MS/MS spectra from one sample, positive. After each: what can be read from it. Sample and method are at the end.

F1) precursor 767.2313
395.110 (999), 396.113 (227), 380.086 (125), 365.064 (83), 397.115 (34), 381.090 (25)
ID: Ion formula C40H40NaO14+; adduct and structure open. Retention time: 6.0 min.
Peaks: m/z 380.086 C19H17NaO7+•

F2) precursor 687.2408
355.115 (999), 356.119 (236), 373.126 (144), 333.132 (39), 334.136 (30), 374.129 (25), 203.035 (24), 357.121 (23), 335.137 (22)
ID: Ion formula C36H40NaO12+; adduct and structure open. Retention time: 5.9 min.
Peaks: m/z 373.126 C18H22NaO7+ | m/z 355.115 C18H20NaO6+

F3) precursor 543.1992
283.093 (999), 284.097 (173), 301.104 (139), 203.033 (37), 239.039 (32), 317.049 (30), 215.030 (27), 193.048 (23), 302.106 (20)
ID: Ion formula C30H32NaO8+; adduct and structure open. Retention time: 6.7 min.
Peaks: m/z 301.104 C15H18NaO5+ | m/z 283.093 C15H16NaO4+

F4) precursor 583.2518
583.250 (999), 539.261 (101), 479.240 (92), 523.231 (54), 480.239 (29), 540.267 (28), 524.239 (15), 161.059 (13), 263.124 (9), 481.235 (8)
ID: Ion C30H40NaO10+, likely [M+Na]+ of C30H40O10; structure open. Retention time: 6.4 min.
Peaks: m/z 583.250 C30H40NaO10+ (precursor) | m/z 539.261 C29H40NaO8+ | m/z 523.231 C28H36NaO8+ | m/z 479.240 C27H36NaO6+ | m/z 263.124 C13H20NaO4+ | m/z 161.059 C10H9O2+

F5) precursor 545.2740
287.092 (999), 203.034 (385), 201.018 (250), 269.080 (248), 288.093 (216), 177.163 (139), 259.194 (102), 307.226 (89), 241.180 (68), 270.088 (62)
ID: Ion formula C30H41O9+; adduct and structure open. Retention time: 7.2 min.
Peaks: m/z 307.226 C19H31O3+ | m/z 287.092 C16H15O5+ | m/z 269.080 C16H13O4+ | m/z 241.180 C14H25O3+ | m/z 203.034 C11H7O4+ | m/z 177.163 C13H21+

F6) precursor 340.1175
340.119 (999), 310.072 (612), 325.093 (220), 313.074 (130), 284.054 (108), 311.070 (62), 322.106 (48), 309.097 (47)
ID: Ion formula C19H18NO5+; adduct and structure open. Retention time: 6.2 min.
Peaks: m/z 340.119 C19H18NO5+ (precursor) | m/z 325.093 C18H15NO5+• | m/z 322.106 C19H16NO4+ | m/z 310.072 C17H12NO5+ | m/z 284.054 C15H10NO5+

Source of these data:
Source given for the study: food metagenome
Mass spectrometer: maXis
Method: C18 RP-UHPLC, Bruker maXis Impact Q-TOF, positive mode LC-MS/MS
Material: food and beverage
Extract: ethanol
Title: Global Foodomics dataset 3500
Keywords: food
Accession: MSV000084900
